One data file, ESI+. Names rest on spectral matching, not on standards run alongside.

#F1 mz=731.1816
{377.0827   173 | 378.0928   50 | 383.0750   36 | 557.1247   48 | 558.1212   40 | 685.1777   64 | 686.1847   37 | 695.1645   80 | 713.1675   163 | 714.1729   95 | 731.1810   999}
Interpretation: Ion formula C32H36NaO18+; adduct and structure open. Elutes at 106 s.
Peaks: 713.1675: C32H34NaO17+

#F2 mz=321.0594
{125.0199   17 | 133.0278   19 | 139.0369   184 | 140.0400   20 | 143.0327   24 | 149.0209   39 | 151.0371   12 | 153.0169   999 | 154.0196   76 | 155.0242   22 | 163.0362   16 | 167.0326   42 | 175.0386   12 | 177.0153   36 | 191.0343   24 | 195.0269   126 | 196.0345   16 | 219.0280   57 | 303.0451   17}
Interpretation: Ion formula C15H13O8+; adduct and structure open. Elutes at 116 s.
Peaks: 139.0369: C7H7O3+ | 153.0169: C7H5O4+ | 167.0326: C8H7O4+ | 195.0269: C9H7O5+ | 219.0280: C11H7O5+

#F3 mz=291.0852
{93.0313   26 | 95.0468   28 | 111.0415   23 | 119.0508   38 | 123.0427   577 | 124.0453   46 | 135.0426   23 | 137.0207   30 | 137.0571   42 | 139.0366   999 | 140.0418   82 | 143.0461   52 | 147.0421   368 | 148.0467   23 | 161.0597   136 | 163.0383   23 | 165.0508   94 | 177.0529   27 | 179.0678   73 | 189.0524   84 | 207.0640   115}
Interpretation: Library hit: epicatechin; C15H14O6; [M+H]+; Oc1cc(O)c2c(c1)OC(c1ccc(O)c(O)c1)C(O)C2. Could also be 3`,4,4`,5,7-Pentahydroxyflavan (Oc1cc(O)c2c(c1)OC(c1ccc(O)c(O)c1)CC2O). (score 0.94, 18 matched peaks). Elutes at 106 s.
Peaks: 111.0415: C6H7O2+ | 123.0427: C7H7O2+ | 135.0426: C8H7O2+ | 137.0207: C7H5O3+ | 139.0366: C7H7O3+ | 143.0461: C10H7O+ | 147.0421: C9H7O2+ | 161.0597: C10H9O2+ | 163.0383: C9H7O3+ | 177.0529: C10H9O3+ | 179.0678: C10H11O3+ | 189.0524: C11H9O3+ | 207.0640: C11H11O4+

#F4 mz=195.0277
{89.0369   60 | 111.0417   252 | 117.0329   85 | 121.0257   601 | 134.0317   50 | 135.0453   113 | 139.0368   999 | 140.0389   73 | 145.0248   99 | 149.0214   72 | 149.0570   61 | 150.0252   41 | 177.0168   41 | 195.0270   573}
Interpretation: C9H7O5+; most likely C9H6O5 as [M+H]+. No structure assigned. Elutes at 65 s.
Peaks: 89.0369: C7H5+ | 111.0417: C6H7O2+ | 117.0329: C8H5O+ | 121.0257: C7H5O2+ | 139.0368: C7H7O3+ | 149.0214: C8H5O3+ | 177.0168: C9H5O4+ | 195.0270: precursor
Possible structures for C9H6O5 [M+H]+ (probability): 3,6,7-Trihydroxycoumarin, O=c1oc2cc(O)c(O)cc2cc1O, p=0.06 | 3,7,8-trihydroxychromen-2-one, O=c1oc2c(O)c(O)ccc2cc1O, p=0.05 | none of these, p=0.89

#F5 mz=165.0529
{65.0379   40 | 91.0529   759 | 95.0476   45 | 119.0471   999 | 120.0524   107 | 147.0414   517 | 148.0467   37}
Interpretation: Ion formula C9H9O3+; adduct and structure open. Likely class: Cinnamic acids and derivatives. Elutes at 121 s.
Peaks: 65.0379: C5H5+ | 91.0529: C7H7+ | 95.0476: C6H7O+ | 119.0471: C8H7O+ | 147.0414: C9H7O2+

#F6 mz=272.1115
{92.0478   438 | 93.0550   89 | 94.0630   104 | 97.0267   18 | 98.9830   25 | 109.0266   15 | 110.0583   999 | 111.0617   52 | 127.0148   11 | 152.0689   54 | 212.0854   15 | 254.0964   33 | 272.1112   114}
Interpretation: C12H18NO6+; most likely C12H17NO6 as [M+H]+. No structure assigned. Elutes at 16 s.
Peaks: 92.0478: C6H6N+ | 93.0550: C3H9O3+ | 94.0630: C6H8N+ | 110.0583: C6H8NO+ | 152.0689: C8H10NO2+ | 272.1112: precursor

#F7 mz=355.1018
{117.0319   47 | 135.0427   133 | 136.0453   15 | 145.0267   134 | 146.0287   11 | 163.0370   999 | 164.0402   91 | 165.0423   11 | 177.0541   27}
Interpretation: Neutral formula C16H18O9 ([M+H]+); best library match Chlorogenic Acid, SMILES O=C(C=Cc1ccc(O)c(O)c1)OC1CC(O)(C(=O)O)CC(O)C1O. Alternative with the same formula: Cryptochlorogenic acid (O=C(C=Cc1ccc(O)c(O)c1)OC1C(O)CC(O)(C(=O)O)CC1O). (Organic oxygen compounds > Organooxygen compounds). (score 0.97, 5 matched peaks). Elutes at 130 s.
Peaks: 117.0319: C8H5O+ | 135.0427: C8H7O2+ | 145.0267: C9H5O2+ | 163.0370: C9H7O3+

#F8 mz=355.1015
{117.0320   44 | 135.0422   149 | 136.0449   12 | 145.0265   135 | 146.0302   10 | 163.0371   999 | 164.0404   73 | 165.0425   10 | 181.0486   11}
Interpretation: Chlorogenic Acid, C16H18O9, [M+H]+, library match (level 2). SMILES O=C(C=Cc1ccc(O)c(O)c1)OC1CC(O)(C(=O)O)CC(O)C1O Could also be Cryptochlorogenic acid (O=C(C=Cc1ccc(O)c(O)c1)OC1C(O)CC(O)(C(=O)O)CC1O). (Organooxygen compounds). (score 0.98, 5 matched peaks). Elutes at 132 s.
Peaks: 117.0320: C8H5O+ | 135.0422: C8H7O2+ | 145.0265: C9H5O2+ | 163.0371: C9H7O3+

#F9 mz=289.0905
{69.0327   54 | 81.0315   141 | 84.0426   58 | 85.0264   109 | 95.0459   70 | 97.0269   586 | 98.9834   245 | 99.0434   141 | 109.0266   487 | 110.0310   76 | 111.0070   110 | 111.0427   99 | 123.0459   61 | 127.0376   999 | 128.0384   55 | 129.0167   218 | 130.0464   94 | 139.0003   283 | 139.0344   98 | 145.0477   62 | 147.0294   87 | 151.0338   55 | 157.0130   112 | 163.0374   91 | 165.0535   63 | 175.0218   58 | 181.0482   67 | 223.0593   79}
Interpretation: Ion formula C12H17O8+; adduct and structure open. Elutes at 19 s.
Peaks: 69.0327: C4H5O+ | 81.0315: C5H5O+ | 85.0264: C4H5O2+ | 97.0269: C5H5O2+ | 99.0434: C5H7O2+ | 109.0266: C6H5O2+ | 111.0070: C5H3O3+ | 111.0427: C6H7O2+ | 127.0376: C6H7O3+ | 129.0167: C5H5O4+ | 145.0477: C6H9O4+ | 157.0130: C6H5O5+ | 163.0374: C9H7O3+ | 165.0535: C9H9O3+ | 175.0218: C6H7O6+ | 181.0482: C9H9O4+ | 223.0593: C11H11O5+

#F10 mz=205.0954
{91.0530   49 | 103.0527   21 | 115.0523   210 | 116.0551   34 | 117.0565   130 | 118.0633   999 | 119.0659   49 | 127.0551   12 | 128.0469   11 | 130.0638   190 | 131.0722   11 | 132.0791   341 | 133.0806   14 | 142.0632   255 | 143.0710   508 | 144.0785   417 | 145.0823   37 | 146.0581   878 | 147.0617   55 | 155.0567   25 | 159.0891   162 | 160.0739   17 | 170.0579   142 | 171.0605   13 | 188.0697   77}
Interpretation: Neutral formula C11H12N2O2 ([M+H]+); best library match Tryptophan, SMILES NC(Cc1c[nH]c2ccccc12)C(=O)O. Class: Organoheterocyclic compounds / Indoles and derivatives. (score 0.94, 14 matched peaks). Elutes at 58 s.
Peaks: 91.0530: C7H7+ | 115.0523: C9H7+ | 118.0633: C8H8N+ | 130.0638: C9H8N+ indolylmethyl (quinolinium) | 132.0791: C9H10N+ | 142.0632: C10H8N+ | 144.0785: C10H10N+ | 146.0581: C9H8NO+ | 159.0891: C10H11N2+ tryptophan immonium | 170.0579: C11H8NO+ | 188.0697: C11H10NO2+

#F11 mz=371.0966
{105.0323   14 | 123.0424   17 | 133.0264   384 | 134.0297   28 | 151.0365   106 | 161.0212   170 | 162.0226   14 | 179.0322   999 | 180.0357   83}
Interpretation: C16H19O10+; most likely C16H18O10 as [M+H]+. No structure assigned. Likely class: Organooxygen compounds. Elutes at 55 s.
Peaks: 133.0264: C8H5O2+ | 151.0365: C8H7O3+ | 161.0212: C9H5O3+ | 179.0322: C9H7O4+

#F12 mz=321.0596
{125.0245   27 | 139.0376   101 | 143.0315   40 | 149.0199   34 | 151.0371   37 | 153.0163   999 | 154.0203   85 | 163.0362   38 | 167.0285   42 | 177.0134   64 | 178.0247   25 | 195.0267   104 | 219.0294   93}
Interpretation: Ion formula C15H13O8+; adduct and structure open. Elutes at 112 s.
Peaks: 139.0376: C7H7O3+ | 153.0163: C7H5O4+ | 195.0267: C9H7O5+

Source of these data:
Source given for the study: food metagenome
Acquired on: maXis
Extract: ethanol-water
Material: food
Method: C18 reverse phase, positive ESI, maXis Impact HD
Data set: GFOP - Food - Plate1-26;28
